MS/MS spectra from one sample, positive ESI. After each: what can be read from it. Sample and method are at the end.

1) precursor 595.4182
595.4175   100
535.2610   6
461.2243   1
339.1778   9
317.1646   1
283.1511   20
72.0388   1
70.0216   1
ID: Likely formula C32H60O8 ([M+Na]+, ion C32H60NaO8+). (p = 0.97). RT = 14.8 min.
Peak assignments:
  595.4175: C32H60NaO8+ precursor
  339.1778: C16H28NaO6+
  283.1511: C13H24NaO5+

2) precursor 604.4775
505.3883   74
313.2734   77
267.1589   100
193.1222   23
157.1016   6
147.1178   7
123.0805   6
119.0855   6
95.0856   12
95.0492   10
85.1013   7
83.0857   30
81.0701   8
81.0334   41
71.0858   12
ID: The ion is best explained as C33H66NO8+. RT = 15.0 min.
Peak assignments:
  505.3883: C31H53O5+ loss of C2H13NO3
  313.2734: C19H37O3+
  267.1589: C15H23O4+
  193.1222: C12H17O2+
  157.1016: C12H13+
  147.1178: C11H15+
  123.0805: C8H11O+
  119.0855: C9H11+
  95.0856: C7H11+
  95.0492: C6H7O+
  85.1013: C6H13+
  83.0857: C6H11+
  81.0701: C6H9+
  81.0334: C5H5O+
  71.0858: C5H11+

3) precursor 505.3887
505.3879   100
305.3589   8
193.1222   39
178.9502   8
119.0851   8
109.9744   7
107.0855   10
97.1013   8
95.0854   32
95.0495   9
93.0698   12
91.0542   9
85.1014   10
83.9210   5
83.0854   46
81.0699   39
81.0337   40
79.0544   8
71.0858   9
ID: Ion formula probably C31H53O5+. (p = 0.65). RT = 15.1 min.
Peak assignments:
  505.3879: C31H53O5+ precursor
  193.1222: C12H17O2+
  119.0851: C9H11+
  107.0855: C8H11+
  97.1013: C7H13+
  95.0854: C7H11+
  95.0495: C6H7O+
  93.0698: C7H9+
  91.0542: C7H7+
  85.1014: C6H13+
  83.0854: C6H11+
  81.0699: C6H9+
  81.0337: C5H5O+
  79.0544: C6H7+
  71.0858: C5H11+

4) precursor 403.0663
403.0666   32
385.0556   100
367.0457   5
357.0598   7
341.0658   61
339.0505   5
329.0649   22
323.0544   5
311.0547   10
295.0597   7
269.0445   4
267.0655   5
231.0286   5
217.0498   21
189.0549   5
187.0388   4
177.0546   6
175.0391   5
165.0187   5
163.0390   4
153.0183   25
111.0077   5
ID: Composition C19H15O10+; not identified further. (p = 0.98). RT = 15.6 min.
Peak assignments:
  403.0666: C19H15O10+ precursor
  385.0556: C19H13O9+ loss of H2O
  367.0457: C19H11O8+ loss of 2 H2O
  357.0598: C18H13O8+ loss of CH2O2
  341.0658: C18H13O7+ loss of CH2O3
  339.0505: C18H11O7+ loss of CH2O2 + H2O
  329.0649: C17H13O7+ loss of C2H2O3
  323.0544: C18H11O6+ loss of CH4O4
  311.0547: C17H11O6+ loss of C2H4O4
  295.0597: C17H11O5+
  269.0445: C15H9O5+
  267.0655: C16H11O4+
  231.0286: C12H7O5+
  217.0498: C12H9O4+
  189.0549: C11H9O3+
  177.0546: C10H9O3+
  175.0391: C10H7O3+
  165.0187: C8H5O4+
  153.0183: C7H5O4+
  111.0077: C5H3O3+

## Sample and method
Sample origin: Solanum lycopersicum
Mass spectrometer: Q Exactive
Extract: methanol-water (1:1)
Material: Leaves
Method: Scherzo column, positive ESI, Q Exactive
Title: Tomato Endophyte Positive Mode
